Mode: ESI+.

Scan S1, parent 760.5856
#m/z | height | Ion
184.0732 | 100 | C5H15NO4P+
221.0848 | 2 | 
281.0518 | 3 | 
299.0620 | 9 | 
300.0629 | 4 | 
301.0597 | 5 | 
355.0704 | 3 | 
357.0681 | 3 | 
359.0286 | 3 | 
360.0292 | 3 | 
417.0348 | 4 | 
429.0893 | 4 | 
430.0897 | 4 | 
431.0862 | 4 | 
503.1073 | 2 | 
504.1063 | 2 | 
505.1054 | 5 | 
760.5838 | 23 | C42H83NO8P+ precursor
Annotation: Likely formula C42H82NO8P ([M+H]+, ion C42H83NO8P+). Retention 589 s. CE 23.

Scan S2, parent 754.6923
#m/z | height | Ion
85.1012 | 12 | C6H13+
102.1277 | 100 | 
571.4695 | 18 | 
695.4614 | 20 | 
Annotation: Ion formula C46H92NO6+; adduct and structure open. Retention 596 s. CE 23.

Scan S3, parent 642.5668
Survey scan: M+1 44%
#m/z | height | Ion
74.0965 | 15 | 
97.0829 | 15 | 
102.1278 | 57 | 
129.1333 | 16 | 
157.0034 | 15 | 
165.9944 | 16 | 
170.2117 | 14 | 
369.2999 | 23 | C22H41O4+
397.3317 | 38 | C24H45O4+
425.3614 | 50 | C26H49O4+
453.3942 | 100 | C28H53O4+ (loss of C10H23NO2)
469.9715 | 16 | 
481.4251 | 88 | C30H57O4+ (loss of C8H19NO2)
640.1051 | 17 | 
Annotation: Ion formula C38H76NO6+; adduct and structure open. Likely class: Glycerolipids. Retention 595 s. CE 23.

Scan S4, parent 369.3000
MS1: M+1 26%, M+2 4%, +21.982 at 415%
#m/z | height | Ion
51.0671 | 1 | 
57.0699 | 13 | C4H9+
71.0855 | 1 | 
81.0699 | 9 | C6H9+
99.0804 | 2 | C6H11O+
109.1011 | 4 | C8H13+
127.1117 | 27 | C8H15O+
155.1442 | 1 | 
231.0202 | 1 | 
269.0412 | 1 | 
271.9740 | 1 | 
305.1412 | 1 | 
327.0804 | 1 | 
369.3000 | 100 | C22H41O4+ precursor
Annotation: Ion formula C22H41O4+; adduct and structure open. Likely class: Fatty Acyls. May be an in-source fragment. Retention 590 s. CE 23.

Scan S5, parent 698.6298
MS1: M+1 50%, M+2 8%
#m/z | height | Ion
85.1013 | 11 | C6H13+
96.9914 | 13 | C4HO3+
102.1277 | 85 | 
117.0181 | 11 | C4H5O4+
208.8004 | 12 | 
221.0848 | 23 | 
239.0948 | 29 | 
270.7716 | 11 | 
295.1035 | 46 | 
321.8868 | 11 | 
369.1207 | 17 | 
397.3320 | 47 | C24H45O4+
425.3613 | 19 | C26H49O4+
453.3941 | 23 | C28H53O4+
481.4240 | 39 | C30H57O4+
509.4566 | 100 | C32H61O4+ (loss of C10H23NO2)
537.4871 | 65 | C34H65O4+ (loss of C8H19NO2)
Annotation: Ion formula C42H84NO6+; adduct and structure open. Retention 588 s. CE 23.

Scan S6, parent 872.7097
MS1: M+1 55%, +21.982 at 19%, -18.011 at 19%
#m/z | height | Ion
102.1279 | 2 | 
184.0732 | 100 | C5H15NO4P+
185.0770 | 2 | 
207.1978 | 2 | 
244.1358 | 2 | 
248.7657 | 2 | 
301.0932 | 2 | 
506.8797 | 2 | 
575.5036 | 3 | 
687.6281 | 11 | C45H83O4+ (loss of C5H16NO4P)
872.7108 | 32 | C50H99NO8P+ precursor
Annotation: phosphatidylcholine; PC 42:1; C50H98NO8P; [M+H]+. Retention 590 s. CE 23.

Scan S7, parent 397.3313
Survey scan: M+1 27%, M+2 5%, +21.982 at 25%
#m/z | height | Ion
57.0699 | 7 | C4H9+
67.0541 | 1 | C5H7+
67.0739 | 1 | 
71.0854 | 2 | C5H11+
81.0699 | 8 | C6H9+
85.1012 | 1 | C6H13+
86.9107 | 1 | 
95.0856 | 2 | C7H11+
98.1170 | 1 | 
99.0804 | 2 | C6H11O+
109.1010 | 2 | C8H13+
127.1118 | 11 | C8H15O+
136.8628 | 1 | 
137.1324 | 1 | C10H17+
155.1430 | 11 | C10H19O+
253.2158 | 1 | C16H29O2+ (loss of C8H16O2)
300.3478 | 1 | 
397.3311 | 100 | C24H45O4+ precursor
Annotation: Ion formula C24H45O4+; adduct and structure open. Likely class: Fatty Acyls. Retention 597 s. CE 23.

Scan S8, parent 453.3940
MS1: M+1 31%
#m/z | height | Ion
57.0698 | 4 | C4H9+
81.0699 | 5 | C6H9+
85.1012 | 3 | C6H13+
93.0545 | 2 | C3H9O3+
95.0856 | 3 | C7H11+
97.9763 | 2 | 
127.1117 | 3 | C8H15O+
155.1431 | 7 | C10H19O+
183.1745 | 5 | C12H23O+
303.8992 | 3 | 
418.3898 | 3 | 
453.3939 | 100 | C28H53O4+ precursor
Annotation: Ion formula probably C28H53O4+. Retention 588 s. CE 23.

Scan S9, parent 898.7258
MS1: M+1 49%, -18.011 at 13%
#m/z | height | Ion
184.0733 | 100 | C5H15NO4P+
202.0889 | 3 | 
898.7259 | 28 | C52H101NO8P+ precursor
Annotation: Level 3: PC 44:2 | C52H100NO8P | [M+H]+. Retention 591 s. CE 23.

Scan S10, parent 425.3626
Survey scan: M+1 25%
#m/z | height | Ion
57.0699 | 4 | C4H9+
71.0856 | 2 | C5H11+
76.8724 | 1 | 
81.0698 | 7 | C6H9+
85.1013 | 3 | C6H13+
95.0855 | 4 | C7H11+
99.0804 | 2 | C6H11O+
109.1010 | 2 | C8H13+
117.0422 | 1 | 
127.1117 | 4 | C8H15O+
155.1430 | 8 | C10H19O+
163.9646 | 1 | 
183.1746 | 3 | C12H23O+
184.8344 | 1 | 
311.7128 | 1 | 
332.7644 | 1 | 
425.3625 | 100 | C26H49O4+ precursor
Annotation: Ion formula C26H49O4+; adduct and structure open. May be an in-source fragment. Retention 590 s. CE 23.

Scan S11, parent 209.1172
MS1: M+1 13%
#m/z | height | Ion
135.0804 | 89 | C9H11O+ (loss of C3H6O2)
149.0234 | 3 | 
202.0890 | 2 | 
209.1172 | 100 | C12H17O3+ precursor
Annotation: Ion formula C12H17O3+; adduct and structure open. Retention 592 s. CE 23.

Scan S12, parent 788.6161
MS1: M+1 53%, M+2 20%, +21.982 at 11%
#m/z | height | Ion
102.1278 | 4 | 
184.0733 | 100 | C5H15NO4P+
185.0767 | 2 | 
202.0889 | 4 | 
491.3735 | 2 | 
603.5323 | 17 | 
788.6173 | 20 | C44H87NO8P+ precursor
Annotation: phosphatidylcholine; PC 36:1; C44H86NO8P; [M+H]+. Retention 597 s. CE 23.

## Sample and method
Source: Homo sapiens
Instrument: Thermo Orbitrap Exploris 240
Preparation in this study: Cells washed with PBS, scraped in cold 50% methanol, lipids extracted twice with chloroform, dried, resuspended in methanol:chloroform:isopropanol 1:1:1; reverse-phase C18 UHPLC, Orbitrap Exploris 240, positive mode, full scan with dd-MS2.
Sample: strain: HFF-hTERT fibroblasts; time: 72 hours post infection; treatment: mock infection; material: cultured fibroblast cells; chromatography: Reversed phase; Phenomenex Kinetex C18 (100 x 2.1mm,2.6um)
Study: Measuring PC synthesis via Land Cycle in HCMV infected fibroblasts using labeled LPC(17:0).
